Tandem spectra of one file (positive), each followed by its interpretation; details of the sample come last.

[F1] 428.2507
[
84.043: 8
84.081: 6 (C5H10N+)
110.071: 7 (C5H8N3+)
129.102: 11 (C6H13N2O+)
130.049: 11
147.076: 51 (C5H11N2O3+)
157.132: 15
227.103: 19 (C10H15N2O4+)
244.129: 100 (C10H18N3O4+)
245.129: 12
]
C19H34N5O6+; most likely C19H33N5O6 as [M+H]+. No structure assigned. Likely class: Polypeptides. Estimated probability 0.96. Observed at 2.2 min.
Candidates for C19H33N5O6 [M+H]+, with the chance of each: CCC(C)C(NC(=O)C(C)N)C(=O)N1CCCC1C(=O)NC(CCC(N)=O)C(=O)O (in silico), p=0.13 | CC(C)CC(NC(=O)C(C)N)C(=O)N1CCCC1C(=O)NC(CCC(N)=O)C(=O)O (in silico), p=0.08 | something else, p=0.79

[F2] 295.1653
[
84.043: 10
84.080: 46 (C5H10N+)
86.096: 100 (C5H12N+)
107.047: 11
110.071: 41
115.086: 12 (C5H11N2O+)
120.079: 51
129.103: 21
136.073: 15
165.056: 13
]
C15H23N2O4+; most likely C15H22N2O4 as [M+H]+. No structure assigned. Likely class: Carboxylic acids and derivatives. Estimated probability 0.97. Observed at 2.2 min.
Candidates for C15H22N2O4 [M+H]+, with the chance of each: H-Leu-Tyr-OH, CC(C)CC(N)C(=O)NC(Cc1ccc(O)cc1)C(=O)O, p=0.10 | something else, p=0.90

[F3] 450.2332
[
84.042: 19 (C2H7NNaO+)
86.060: 30 (C4H8NO+)
86.096: 38 (C5H12N+)
110.071: 19 (C5H8N3+)
127.088: 27
129.102: 60 (C6H13N2O+)
155.083: 19
171.077: 33
322.172: 31
450.230: 100 (C19H33N5NaO6+ precursor)
]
C19H33N5NaO6+; most likely C19H33N5O6 as [M+Na]+. No structure assigned. Likely class: Polypeptides. Another ion of the same compound would help confirm this. Estimated probability 0.93. Observed at 2.2 min.

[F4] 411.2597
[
84.081: 15 (C5H10N+)
86.096: 22 (C5H12N+)
110.071: 15 (C5H8N3+)
116.070: 28 (C5H10NO2+)
120.080: 14 (C8H10N+)
129.101: 12 (C6H13N2O+)
171.149: 10 (C9H19N2O+)
213.123: 100 (C10H17N2O3+)
214.127: 13
244.129: 10 (C10H18N3O4+)
]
C20H35N4O5+; most likely C20H34N4O5 as [M+H]+. No structure assigned. Likely class: Polypeptides. Estimated probability 0.97. Observed at 2.3 min.
Candidates for C20H34N4O5 [M+H]+, with the chance of each: CC(C)C(N)C(=O)NC(C(=O)N1CCCC1C(=O)N1CCCC1C(=O)O)C(C)C, p=0.48 | something else, p=0.52

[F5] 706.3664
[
86.095: 23
155.118: 25 (C8H15N2O+)
200.143: 20 (C14H18N+)
230.115: 100 (C6H17FN3O5+)
231.110: 34
365.220: 45 (C20H31NO5+•)
411.215: 30
431.172: 19 (C26H25NO5+•)
528.306: 19 (C38H39FN+)
644.012: 28
]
Level 4: C43H48FN3O5 | [M+H]+. Observed at 3.4 min.

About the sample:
MS platform: maXis
Medium: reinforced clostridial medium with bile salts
Time: 72 h anaerobic incubation
Method: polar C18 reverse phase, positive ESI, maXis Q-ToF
Strain: Fusobacterium nucleatum CTI_01
Extract: methanol
Run type: medium control
Data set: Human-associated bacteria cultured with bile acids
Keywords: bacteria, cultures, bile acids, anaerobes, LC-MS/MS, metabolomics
